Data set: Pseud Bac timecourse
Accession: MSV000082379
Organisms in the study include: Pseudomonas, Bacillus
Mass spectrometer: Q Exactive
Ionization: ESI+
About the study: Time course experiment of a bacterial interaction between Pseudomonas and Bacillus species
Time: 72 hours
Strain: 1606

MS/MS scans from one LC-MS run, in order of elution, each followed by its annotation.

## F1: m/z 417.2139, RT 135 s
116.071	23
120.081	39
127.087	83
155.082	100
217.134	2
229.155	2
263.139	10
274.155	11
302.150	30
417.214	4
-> Ion C21H29N4O5+, likely [M+H]+ of C21H28N4O5; structure open. (p = 0.99).
Peak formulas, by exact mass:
116.071 = C5H10NO2+
120.081 = C8H10N+
127.087 = C6H11N2O+
155.082 = C7H11N2O2+
263.139 = C14H19N2O3+
274.155 = C15H20N3O2+
302.150 = C16H20N3O3+
417.214 = C21H29N4O5+ precursor
Candidates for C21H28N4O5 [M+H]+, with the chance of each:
0.21 NCC(=O)N1CCCC1C(=O)NC(Cc1ccccc1)C(=O)N1CCCC1C(=O)O (in silico)
0.79 other

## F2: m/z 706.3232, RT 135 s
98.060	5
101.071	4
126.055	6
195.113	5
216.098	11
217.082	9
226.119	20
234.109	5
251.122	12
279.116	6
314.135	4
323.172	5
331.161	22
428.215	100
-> Ion C32H48N7O9S+, likely [M+H]+ of C32H47N7O9S; structure open. Likely class: Polypeptides. (p = 0.95).
Peak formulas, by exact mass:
98.060 = C5H8NO+
101.071 = C4H9N2O+
126.055 = C6H8NO2+
195.113 = C10H15N2O2+
216.098 = C8H14N3O4+
226.119 = C10H16N3O3+
251.122 = C13H19N2OS+
331.161 = C13H23N4O6+
428.215 = C18H30N5O7+
Candidates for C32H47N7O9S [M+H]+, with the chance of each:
0.19 CSCCC(N)C(=O)NC(Cc1ccccc1)C(=O)N1CCCC1C(=O)N1CCCC1C(=O)NC(CCC(N)=O)C(=O)NC(CO)C(=O)O (in silico)
0.81 other

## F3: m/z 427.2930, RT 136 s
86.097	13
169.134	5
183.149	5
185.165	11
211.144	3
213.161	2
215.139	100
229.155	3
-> Ion C21H39N4O5+, likely [M+H]+ of C21H38N4O5; structure open. Likely class: Polypeptides. (p = 1.00).
Peak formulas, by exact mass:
86.097 = C5H12N+
169.134 = C9H17N2O+
183.149 = C10H19N2O+
185.165 = C10H21N2O+
215.139 = C10H19N2O3+
Candidates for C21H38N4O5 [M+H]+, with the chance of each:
0.30 CC(C)CC(NC(=O)C(N)C(C)C)C(=O)N1CCCC1C(=O)NC(C(=O)O)C(C)C
0.06 CCC(C)C(NC(=O)C(N)C(C)C)C(=O)N1CCCC1C(=O)NC(C(=O)O)C(C)C (in silico)
0.03 CC(C)CC(N)C(=O)NC(C(=O)N1CCCC1C(=O)NC(C(=O)O)C(C)C)C(C)C (in silico)
0.03 CCC(C)C(N)C(=O)NC(C(=O)N1CCCC1C(=O)NC(C(=O)O)C(C)C)C(C)C (in silico)
0.58 other

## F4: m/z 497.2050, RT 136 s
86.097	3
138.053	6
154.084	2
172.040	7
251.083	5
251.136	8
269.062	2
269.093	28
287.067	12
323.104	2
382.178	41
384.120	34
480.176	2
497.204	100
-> Ion C20H34N4NaO7S+, likely [M+Na]+ of C20H34N4O7S; structure open. (p = 0.99).
Peak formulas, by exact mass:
86.097 = C5H12N+
138.053 = C5H9NNaO2+
154.084 = C6H13NNaO2+
251.136 = C11H20N2NaO3+
323.104 = C13H20N2NaO4S+
382.178 = C16H29N3NaO4S+
384.120 = C14H23N3NaO6S+
480.176 = C20H31N3NaO7S+
497.204 = C20H34N4NaO7S+ precursor
Candidates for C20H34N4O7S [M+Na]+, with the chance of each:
0.08 CCC(C)C(NC(=O)C1CCCN1C(=O)C(CCSC)NC(=O)C(N)CC(=O)O)C(=O)O (in silico)
0.06 CSCCC(NC(=O)C(N)CC(=O)O)C(=O)N1CCCC1C(=O)NC(CC(C)C)C(=O)O (in silico)
0.86 other

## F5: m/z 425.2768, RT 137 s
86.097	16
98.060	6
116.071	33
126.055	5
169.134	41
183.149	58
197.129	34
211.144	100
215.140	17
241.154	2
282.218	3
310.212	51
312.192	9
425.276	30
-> Ion C21H37N4O5+, likely [M+H]+ of C21H36N4O5; structure open. (p = 1.00).
Peak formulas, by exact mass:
86.097 = C5H12N+
98.060 = C5H8NO+
116.071 = C5H10NO2+
126.055 = C6H8NO2+
169.134 = C9H17N2O+
183.149 = C10H19N2O+
197.129 = C10H17N2O2+
211.144 = C11H19N2O2+
215.140 = C10H19N2O3+
310.212 = C16H28N3O3+
312.192 = C15H26N3O4+
425.276 = C21H37N4O5+ precursor
Candidates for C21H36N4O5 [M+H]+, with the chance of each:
0.14 CC(C)CC(N)C(=O)N1CCCC1C(=O)NC(C(=O)N1CCCC1C(=O)O)C(C)C (in silico)
0.04 CCC(C)C(N)C(=O)N1CCCC1C(=O)NC(C(=O)N1CCCC1C(=O)O)C(C)C (in silico)
0.82 other

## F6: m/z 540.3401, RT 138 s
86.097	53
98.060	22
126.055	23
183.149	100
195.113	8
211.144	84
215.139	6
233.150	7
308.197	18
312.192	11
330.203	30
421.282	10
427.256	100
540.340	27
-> Ion C26H46N5O7+, likely [M+H]+ of C26H45N5O7; structure open. (p = 1.00).
Peak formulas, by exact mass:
86.097 = C5H12N+
98.060 = C5H8NO+
126.055 = C6H8NO2+
183.149 = C10H19N2O+
195.113 = C10H15N2O2+
211.144 = C11H19N2O2+
215.139 = C10H19N2O3+
233.150 = C10H21N2O4+
308.197 = C16H26N3O3+
312.192 = C15H26N3O4+
330.203 = C15H28N3O5+
421.282 = C22H37N4O4+
427.256 = C20H35N4O6+
540.340 = C26H46N5O7+ precursor
Candidates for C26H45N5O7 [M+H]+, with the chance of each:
0.46 CCC(C)C(N)C(=O)N1CCCC1C(=O)N1CCCC1C(=O)NC(CC(C)C)C(=O)NC(C(=O)O)C(C)O
0.04 CCC(C)C(N)C(=O)N1CCCC1C(=O)N1CCCC1C(=O)NC(C(=O)NC(C(=O)O)C(C)O)C(C)CC (in silico)
0.03 CC(C)CC(N)C(=O)N1CCCC1C(=O)N1CCCC1C(=O)NC(CC(C)C)C(=O)NC(C(=O)O)C(C)O (in silico)
0.47 other

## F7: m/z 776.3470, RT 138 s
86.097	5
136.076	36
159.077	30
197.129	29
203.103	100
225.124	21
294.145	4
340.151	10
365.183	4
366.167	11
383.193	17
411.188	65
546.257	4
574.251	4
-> Ion C35H50N7O13+, likely [M+H]+ of C35H49N7O13; structure open. (p = 0.97).
Peak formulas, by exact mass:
86.097 = C5H12N+
136.076 = C8H10NO+
159.077 = C6H11N2O3+
197.129 = C10H17N2O2+
203.103 = C8H15N2O4+
225.124 = C11H17N2O3+
365.183 = C17H25N4O5+

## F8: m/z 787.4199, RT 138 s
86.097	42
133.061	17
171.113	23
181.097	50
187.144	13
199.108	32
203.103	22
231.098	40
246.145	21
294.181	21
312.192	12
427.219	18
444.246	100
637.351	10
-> Ion C34H59N8O13+, likely [M+H]+ of C34H58N8O13; structure open. (p = 0.93).
Peak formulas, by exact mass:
86.097 = C5H12N+
133.061 = C4H9N2O3+
171.113 = C8H15N2O2+
181.097 = C9H13N2O2+
187.144 = C9H19N2O2+
199.108 = C9H15N2O3+
203.103 = C8H15N2O4+
294.181 = C15H24N3O3+
637.351 = C25H49N8O11+

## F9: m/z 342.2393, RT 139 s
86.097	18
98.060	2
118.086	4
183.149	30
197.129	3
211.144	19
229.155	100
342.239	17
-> Putatively diprotin A (C17H31N3O4, [M+H]+): CCC(C)C(N)C(=O)N1CCCC1C(=O)NC(C(=O)O)C(C)CC A positional isomer or stereoisomer could give the same spectrum.
Peak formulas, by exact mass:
86.097 = C5H12N+
98.060 = C5H8NO+
183.149 = C10H19N2O+
211.144 = C11H19N2O2+
229.155 = C11H21N2O3+
342.239 = C17H32N3O4+ precursor

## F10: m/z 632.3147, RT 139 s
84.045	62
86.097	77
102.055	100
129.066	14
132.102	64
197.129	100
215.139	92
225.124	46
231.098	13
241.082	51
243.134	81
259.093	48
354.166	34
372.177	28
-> Ion C27H46N5O12+, likely [M+H]+ of C27H45N5O12; structure open. (p = 0.99).
Peak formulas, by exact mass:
84.045 = C4H6NO+
86.097 = C5H12N+
102.055 = C4H8NO2+
129.066 = C5H9N2O2+
132.102 = C6H14NO2+
197.129 = C10H17N2O2+
215.139 = C10H19N2O3+
225.124 = C11H17N2O3+
231.098 = C9H15N2O5+
241.082 = C10H13N2O5+
243.134 = C11H19N2O4+
259.093 = C10H15N2O6+
354.166 = C16H24N3O6+
372.177 = C16H26N3O7+

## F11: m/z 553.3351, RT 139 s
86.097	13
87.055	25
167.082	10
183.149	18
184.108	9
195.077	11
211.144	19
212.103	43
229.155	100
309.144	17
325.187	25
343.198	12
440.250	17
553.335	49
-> Ion C26H45N6O7+, likely [M+H]+ of C26H44N6O7; structure open. (p = 0.98).
Peak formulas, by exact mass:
86.097 = C5H12N+
87.055 = C3H7N2O+
167.082 = C8H11N2O2+
183.149 = C10H19N2O+
184.108 = C8H14N3O2+
195.077 = C9H11N2O3+
211.144 = C11H19N2O2+
212.103 = C9H14N3O3+
229.155 = C11H21N2O3+
309.144 = C15H21N2O5+
325.187 = C15H25N4O4+
343.198 = C15H27N4O5+
440.250 = C20H34N5O6+
553.335 = C26H45N6O7+ precursor

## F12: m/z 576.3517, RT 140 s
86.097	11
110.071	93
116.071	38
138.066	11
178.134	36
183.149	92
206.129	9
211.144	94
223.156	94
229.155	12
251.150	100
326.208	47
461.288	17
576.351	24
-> Ion C28H46N7O6+, likely [M+H]+ of C28H45N7O6; structure open. (p = 1.00).
Peak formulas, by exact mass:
86.097 = C5H12N+
110.071 = C5H8N3+
116.071 = C5H10NO2+
138.066 = C6H8N3O+
178.134 = C10H16N3+
183.149 = C10H19N2O+
206.129 = C11H16N3O+
211.144 = C11H19N2O2+
223.156 = C11H19N4O+
229.155 = C11H21N2O3+
251.150 = C12H19N4O2+
461.288 = C23H37N6O4+
576.351 = C28H46N7O6+ precursor
Candidates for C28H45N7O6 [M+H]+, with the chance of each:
0.30 CC(C)CC(NC(=O)C1CCCN1C(=O)C(CC(C)C)NC(=O)C(N)Cc1cnc[nH]1)C(=O)N1CCCC1C(=O)O
0.04 CC(C)CC(N)C(=O)NC(Cc1cnc[nH]1)C(=O)N1CCCC1C(=O)NC(CC(C)C)C(=O)N1CCCC1C(=O)O (in silico)
0.66 other

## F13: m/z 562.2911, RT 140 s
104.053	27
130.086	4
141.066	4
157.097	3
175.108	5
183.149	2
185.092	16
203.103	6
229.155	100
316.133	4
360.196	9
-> Ion C24H44N5O8S+, likely [M+H]+ of C24H43N5O8S; structure open. (p = 0.91).
Peak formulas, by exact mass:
104.053 = C4H10NS+
130.086 = C6H12NO2+
175.108 = C7H15N2O3+
185.092 = C8H13N2O3+
203.103 = C8H15N2O4+
229.155 = C11H21N2O3+
316.133 = C13H22N3O4S+
360.196 = C16H30N3O4S+

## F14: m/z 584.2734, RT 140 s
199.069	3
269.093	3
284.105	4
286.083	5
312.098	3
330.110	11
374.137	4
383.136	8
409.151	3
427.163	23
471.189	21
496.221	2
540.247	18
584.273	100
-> Ion C24H43N5NaO8S+, likely [M+Na]+ of C24H43N5O8S; structure open. (p = 0.99).
Peak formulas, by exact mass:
199.069 = C6H12N2NaO4+
330.110 = C11H21N3NaO5S+
383.136 = C14H24N4NaO5S+
409.151 = C16H26N4NaO5S+
427.163 = C16H28N4NaO6S+
584.273 = C24H43N5NaO8S+ precursor

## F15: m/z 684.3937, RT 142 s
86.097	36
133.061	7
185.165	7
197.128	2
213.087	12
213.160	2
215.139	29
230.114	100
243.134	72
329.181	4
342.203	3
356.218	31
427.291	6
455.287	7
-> Ion C31H54N7O10+, likely [M+H]+ of C31H53N7O10; structure open. (p = 0.97).
Peak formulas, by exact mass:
86.097 = C5H12N+
133.061 = C4H9N2O3+
185.165 = C10H21N2O+
213.087 = C9H13N2O4+
215.139 = C10H19N2O3+
230.114 = C9H16N3O4+
243.134 = C11H19N2O4+

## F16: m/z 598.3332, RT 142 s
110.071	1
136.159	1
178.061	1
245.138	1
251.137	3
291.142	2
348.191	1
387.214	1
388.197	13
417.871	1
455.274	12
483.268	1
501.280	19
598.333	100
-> Ion C28H45N7NaO6+, likely [M+Na]+ of C28H45N7O6; structure open. (p = 0.99).
Peak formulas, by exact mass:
110.071 = C5H8N3+
178.061 = C8H8N3O2+
251.137 = C11H20N2NaO3+
455.274 = C22H36N6NaO3+
483.268 = C23H36N6NaO4+
501.280 = C23H38N6NaO5+
598.333 = C28H45N7NaO6+ precursor
Candidates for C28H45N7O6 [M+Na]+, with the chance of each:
0.30 CC(C)CC(NC(=O)C1CCCN1C(=O)C(CC(C)C)NC(=O)C(N)Cc1cnc[nH]1)C(=O)N1CCCC1C(=O)O
0.04 CCC(C)C(NC(=O)C1CCCN1C(=O)C(NC(=O)C(N)Cc1cnc[nH]1)C(C)CC)C(=O)N1CCCC1C(=O)O (in silico)
0.66 other

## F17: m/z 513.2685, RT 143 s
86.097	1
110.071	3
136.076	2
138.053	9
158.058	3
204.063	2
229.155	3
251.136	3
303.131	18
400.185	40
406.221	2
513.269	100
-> Ion C25H38N4NaO6+, likely [M+Na]+ of C25H38N4O6; structure open. (p = 1.00).
Peak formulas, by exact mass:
110.071 = C5H8N3+
136.076 = C8H10NO+
138.053 = C5H9NNaO2+
158.058 = C8H9NNaO+
204.063 = C9H11NNaO3+
229.155 = C11H21N2O3+
400.185 = C19H27N3NaO5+
513.269 = C25H38N4NaO6+ precursor
Candidates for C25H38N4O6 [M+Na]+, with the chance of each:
0.20 tyrosyl-l-valyl-l-prolyl-l-leucine, CC(C)CC(NC(=O)C1CCCN1C(=O)C(NC(=O)C(N)Cc1ccc(O)cc1)C(C)C)C(=O)O
0.03 CCC(C)C(NC(=O)C1CCCN1C(=O)C(NC(=O)C(N)Cc1ccc(O)cc1)C(C)C)C(=O)O (in silico)
0.77 other

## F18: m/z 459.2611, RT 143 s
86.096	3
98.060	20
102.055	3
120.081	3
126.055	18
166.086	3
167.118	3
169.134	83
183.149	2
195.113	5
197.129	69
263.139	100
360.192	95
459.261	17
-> Ion C24H35N4O5+, likely [M+H]+ of C24H34N4O5; structure open. Likely class: Polypeptides. (p = 1.00).
Peak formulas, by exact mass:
98.060 = C5H8NO+
126.055 = C6H8NO2+
169.134 = C9H17N2O+
195.113 = C10H15N2O2+
197.129 = C10H17N2O2+
263.139 = C14H19N2O3+
360.192 = C19H26N3O4+
459.261 = C24H35N4O5+ precursor
Candidates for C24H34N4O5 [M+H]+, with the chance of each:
0.21 CC(C)C(N)C(=O)N1CCCC1C(=O)N1CCCC1C(=O)NC(Cc1ccccc1)C(=O)O (in silico)
0.79 other

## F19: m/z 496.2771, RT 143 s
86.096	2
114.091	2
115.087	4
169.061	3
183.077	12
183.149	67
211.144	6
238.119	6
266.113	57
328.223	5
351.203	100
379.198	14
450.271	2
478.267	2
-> Ion C23H38N5O7+, likely [M+H]+ of C23H37N5O7; structure open. Likely class: Polypeptides. (p = 0.98).
Peak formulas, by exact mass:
183.077 = C8H11N2O3+
183.149 = C10H19N2O+
211.144 = C11H19N2O2+
238.119 = C11H16N3O3+
266.113 = C12H16N3O4+
328.223 = C16H30N3O4+
351.203 = C17H27N4O4+
379.198 = C18H27N4O5+
Candidates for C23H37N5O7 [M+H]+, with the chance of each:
0.15 CCC(C)C(NC(=O)C1CCCN1C(=O)CNC(=O)C1CCC(=O)N1)C(=O)NC(C(=O)O)C(C)C (in silico)
0.04 CC(C)CC(NC(=O)C1CCCN1C(=O)CNC(=O)C1CCC(=O)N1)C(=O)NC(C(=O)O)C(C)C (in silico)
0.81 other

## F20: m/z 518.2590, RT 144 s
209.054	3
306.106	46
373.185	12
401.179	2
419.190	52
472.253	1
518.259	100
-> Ion C23H37N5NaO7+, likely [M+Na]+ of C23H37N5O7; structure open. (p = 0.98).
Peak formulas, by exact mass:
209.054 = C7H10N2NaO4+
373.185 = C17H26N4NaO4+
419.190 = C18H28N4NaO6+
518.259 = C23H37N5NaO7+ precursor
Candidates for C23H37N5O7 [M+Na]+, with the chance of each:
0.15 CCC(C)C(NC(=O)C1CCCN1C(=O)CNC(=O)C1CCC(=O)N1)C(=O)NC(C(=O)O)C(C)C (in silico)
0.07 CC(C)CC(NC(=O)C1CCCN1C(=O)CNC(=O)C1CCC(=O)N1)C(=O)NC(C(=O)O)C(C)C (in silico)
0.78 other

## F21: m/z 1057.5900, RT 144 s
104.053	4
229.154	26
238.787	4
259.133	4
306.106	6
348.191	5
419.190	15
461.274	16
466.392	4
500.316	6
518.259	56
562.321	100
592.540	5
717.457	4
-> Not annotated.

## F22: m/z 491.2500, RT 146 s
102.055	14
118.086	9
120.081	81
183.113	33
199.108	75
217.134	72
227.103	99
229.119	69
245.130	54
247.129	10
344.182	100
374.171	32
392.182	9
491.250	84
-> Ion C24H35N4O7+, likely [M+H]+ of C24H34N4O7; structure open. (p = 1.00).
Peak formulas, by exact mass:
102.055 = C4H8NO2+
118.086 = C5H12NO2+
120.081 = C8H10N+
183.113 = C9H15N2O2+
199.108 = C9H15N2O3+
217.134 = C13H17N2O+
227.103 = C10H15N2O4+
229.119 = C10H17N2O4+
247.129 = C10H19N2O5+
344.182 = C15H26N3O6+
374.171 = C19H24N3O5+
392.182 = C19H26N3O6+
491.250 = C24H35N4O7+ precursor
Candidates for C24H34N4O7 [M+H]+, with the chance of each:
0.23 CC(C)C(NC(=O)C(CCC(=O)O)NC(=O)C1CCCN1C(=O)C(N)Cc1ccccc1)C(=O)O (in silico)
0.77 other

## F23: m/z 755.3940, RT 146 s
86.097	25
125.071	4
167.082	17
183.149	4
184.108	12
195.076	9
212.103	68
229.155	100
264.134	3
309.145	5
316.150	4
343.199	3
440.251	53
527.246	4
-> Ion C33H55N8O12+, likely [M+H]+ of C33H54N8O12; structure open. (p = 0.98).
Peak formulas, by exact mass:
86.097 = C5H12N+
167.082 = C8H11N2O2+
183.149 = C10H19N2O+
184.108 = C8H14N3O2+
195.076 = C9H11N2O3+
212.103 = C9H14N3O3+
229.155 = C11H21N2O3+
527.246 = C22H35N6O9+

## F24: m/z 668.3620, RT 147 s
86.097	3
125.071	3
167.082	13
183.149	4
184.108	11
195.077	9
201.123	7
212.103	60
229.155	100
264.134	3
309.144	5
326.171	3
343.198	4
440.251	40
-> Ion C30H50N7O10+, likely [M+H]+ of C30H49N7O10; structure open. Likely class: Peptidomimetics. (p = 0.98).
Peak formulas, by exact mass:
167.082 = C8H11N2O2+
184.108 = C8H14N3O2+
195.077 = C9H11N2O3+
201.123 = C9H17N2O3+
212.103 = C9H14N3O3+
229.155 = C11H21N2O3+
309.144 = C15H21N2O5+

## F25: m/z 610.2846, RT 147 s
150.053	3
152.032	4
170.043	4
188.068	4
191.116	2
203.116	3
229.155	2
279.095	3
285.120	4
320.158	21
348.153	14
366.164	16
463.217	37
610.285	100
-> Ion C29H41N5NaO8+, likely [M+Na]+ of C29H41N5O8; structure open. (p = 0.99).
Peak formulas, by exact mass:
150.053 = C6H9NNaO2+
152.032 = C5H7NNaO3+
170.043 = C5H9NNaO4+
188.068 = C9H11NNaO2+
191.116 = C9H16N2NaO+
203.116 = C10H16N2NaO+
229.155 = C11H21N2O3+
279.095 = C11H16N2NaO5+
285.120 = C11H17N4O5+
366.164 = C15H25N3NaO6+
610.285 = C29H41N5NaO8+ precursor
Candidates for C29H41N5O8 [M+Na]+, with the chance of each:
0.25 CC(C)C(NC(=O)C1CCCN1)C(=O)NC(CCC(=O)O)C(=O)N1CCCC1C(=O)NC(Cc1ccccc1)C(=O)O
0.06 CC(C)C(N)C(=O)N1CCCC1C(=O)NC(CCC(=O)O)C(=O)N1CCCC1C(=O)NC(Cc1ccccc1)C(=O)O (in silico)
0.69 other

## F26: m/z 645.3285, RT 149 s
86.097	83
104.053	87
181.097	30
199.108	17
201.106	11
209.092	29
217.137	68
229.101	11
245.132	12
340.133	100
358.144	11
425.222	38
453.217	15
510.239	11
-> Ion C28H49N6O9S+, likely [M+H]+ of C28H48N6O9S; structure open. (p = 0.94).
Peak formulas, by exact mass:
86.097 = C5H12N+
104.053 = C4H10NS+
181.097 = C9H13N2O2+
199.108 = C9H15N2O3+
201.106 = C9H17N2OS+
209.092 = C10H13N2O3+
217.137 = C10H21N2OS+
358.144 = C15H24N3O5S+
510.239 = C23H36N5O6S+
Candidates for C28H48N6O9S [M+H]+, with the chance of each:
0.30 CCC(C)C(NC(=O)C(CCSC)NC(=O)C1CCCN1C(=O)C(N)CCC(=O)O)C(=O)NCC(=O)NC(C(=O)O)C(C)C
0.06 CSCCC(NC(=O)C1CCCN1C(=O)C(N)CCC(=O)O)C(=O)NC(CC(C)C)C(=O)NCC(=O)NC(C(=O)O)C(C)C (in silico)
0.64 other

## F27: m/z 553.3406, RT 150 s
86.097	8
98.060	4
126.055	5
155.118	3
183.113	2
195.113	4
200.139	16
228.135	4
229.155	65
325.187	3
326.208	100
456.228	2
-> Unassigned.

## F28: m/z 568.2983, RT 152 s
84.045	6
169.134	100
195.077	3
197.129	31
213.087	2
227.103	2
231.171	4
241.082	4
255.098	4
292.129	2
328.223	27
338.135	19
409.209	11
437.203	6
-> Ion C26H42N5O9+, likely [M+H]+ of C26H41N5O9; structure open. Likely class: Polypeptides. (p = 0.98).
Peak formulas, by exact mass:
84.045 = C4H6NO+
169.134 = C9H17N2O+
197.129 = C10H17N2O2+
241.082 = C10H13N2O5+
255.098 = C11H15N2O5+
328.223 = C16H30N3O4+
338.135 = C15H20N3O6+
409.209 = C19H29N4O6+
437.203 = C20H29N4O7+
Candidates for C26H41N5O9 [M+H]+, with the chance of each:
0.08 CC(C)CC(NC(=O)C(NC(=O)C1CCCN1C(=O)C(CCC(=O)O)NC(=O)C1CCC(=O)N1)C(C)C)C(=O)O (in silico)
0.03 CCC(C)C(NC(=O)C(NC(=O)C1CCCN1C(=O)C(CCC(=O)O)NC(=O)C1CCC(=O)N1)C(C)C)C(=O)O (in silico)
0.89 other

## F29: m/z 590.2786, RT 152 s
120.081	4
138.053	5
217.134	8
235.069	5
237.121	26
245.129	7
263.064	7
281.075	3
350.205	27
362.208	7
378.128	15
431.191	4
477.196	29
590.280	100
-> Ion C26H41N5NaO9+, likely [M+Na]+ of C26H41N5O9; structure open. (p = 0.98).
Peak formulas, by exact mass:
120.081 = C8H10N+
138.053 = C5H9NNaO2+
217.134 = C13H17N2O+
235.069 = C9H12N2NaO4+
237.121 = C10H18N2NaO3+
245.129 = C14H17N2O2+
263.064 = C10H12N2NaO5+
281.075 = C10H14N2NaO6+
350.205 = C16H29N3NaO4+
431.191 = C19H28N4NaO6+
477.196 = C20H30N4NaO8+
590.280 = C26H41N5NaO9+ precursor

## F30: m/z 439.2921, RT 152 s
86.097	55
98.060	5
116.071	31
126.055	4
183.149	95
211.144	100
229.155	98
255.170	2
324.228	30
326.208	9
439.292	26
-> Ion C22H39N4O5+, likely [M+H]+ of C22H38N4O5; structure open. (p = 1.00).
Peak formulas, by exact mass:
86.097 = C5H12N+
98.060 = C5H8NO+
116.071 = C5H10NO2+
126.055 = C6H8NO2+
183.149 = C10H19N2O+
211.144 = C11H19N2O2+
229.155 = C11H21N2O3+
324.228 = C17H30N3O3+
326.208 = C16H28N3O4+
439.292 = C22H39N4O5+ precursor
Candidates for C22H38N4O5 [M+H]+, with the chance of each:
0.07 CC(C)CC(N)C(=O)N1CCCC1C(=O)NC(CC(C)C)C(=O)N1CCCC1C(=O)O (in silico)
0.04 CCC(C)C(N)C(=O)N1CCCC1C(=O)NC(CC(C)C)C(=O)N1CCCC1C(=O)O (in silico)
0.03 CCC(C)C(NC(=O)C1CCCN1C(=O)C(N)CC(C)C)C(=O)N1CCCC1C(=O)O (in silico)
0.86 other

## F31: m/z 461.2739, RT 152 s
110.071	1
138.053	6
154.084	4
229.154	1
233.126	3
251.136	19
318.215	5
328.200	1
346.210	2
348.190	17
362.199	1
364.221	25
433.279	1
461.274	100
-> Ion C22H38N4NaO5+, likely [M+Na]+ of C22H38N4O5; structure open. (p = 1.00).
Peak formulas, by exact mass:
110.071 = C5H8N3+
138.053 = C5H9NNaO2+
154.084 = C6H13NNaO2+
229.154 = C11H21N2O3+
233.126 = C11H18N2NaO2+
318.215 = C16H29N3NaO2+
346.210 = C17H29N3NaO3+
348.190 = C16H27N3NaO4+
364.221 = C17H31N3NaO4+
461.274 = C22H38N4NaO5+ precursor
Candidates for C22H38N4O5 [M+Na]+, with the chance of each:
0.07 CC(C)CC(N)C(=O)N1CCCC1C(=O)NC(CC(C)C)C(=O)N1CCCC1C(=O)O (in silico)
0.05 CCC(C)C(NC(=O)C1CCCN1C(=O)C(N)CC(C)C)C(=O)N1CCCC1C(=O)O (in silico)
0.03 CCC(C)C(N)C(=O)N1CCCC1C(=O)NC(CC(C)C)C(=O)N1CCCC1C(=O)O (in silico)
0.85 other

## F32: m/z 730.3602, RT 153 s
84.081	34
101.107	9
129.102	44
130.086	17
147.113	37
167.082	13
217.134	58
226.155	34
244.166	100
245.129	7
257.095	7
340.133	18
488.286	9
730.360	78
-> Ion C35H52N7O8S+, likely [M+H]+ of C35H51N7O8S; structure open. (p = 0.96).
Peak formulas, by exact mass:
84.081 = C5H10N+
101.107 = C5H13N2+
129.102 = C6H13N2O+
130.086 = C6H12NO2+
147.113 = C6H15N2O2+
167.082 = C8H11N2O2+
217.134 = C13H17N2O+
226.155 = C11H20N3O2+
244.166 = C11H22N3O3+
245.129 = C14H17N2O2+
730.360 = C35H52N7O8S+ precursor

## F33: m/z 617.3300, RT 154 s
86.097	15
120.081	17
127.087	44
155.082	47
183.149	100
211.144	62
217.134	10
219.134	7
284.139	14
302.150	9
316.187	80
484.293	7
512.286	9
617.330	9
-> Ion C30H45N6O8+, likely [M+H]+ of C30H44N6O8; structure open. (p = 0.98).
Peak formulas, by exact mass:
86.097 = C5H12N+
120.081 = C8H10N+
127.087 = C6H11N2O+
155.082 = C7H11N2O2+
183.149 = C10H19N2O+
211.144 = C11H19N2O2+
217.134 = C13H17N2O+
219.134 = C9H19N2O4+
284.139 = C16H18N3O2+
302.150 = C16H20N3O3+
316.187 = C14H26N3O5+
512.286 = C27H38N5O5+
617.330 = C30H45N6O8+ precursor
Candidates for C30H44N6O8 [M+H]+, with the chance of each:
0.08 CC(C)CC(NC(=O)C1CCCN1C(=O)C(Cc1ccccc1)NC(=O)C1CCCN1C(=O)CN)C(=O)NC(CO)C(=O)O (in silico)
0.08 CCC(C)C(NC(=O)C1CCCN1C(=O)C(Cc1ccccc1)NC(=O)C1CCCN1C(=O)CN)C(=O)NC(CO)C(=O)O (in silico)
0.84 other
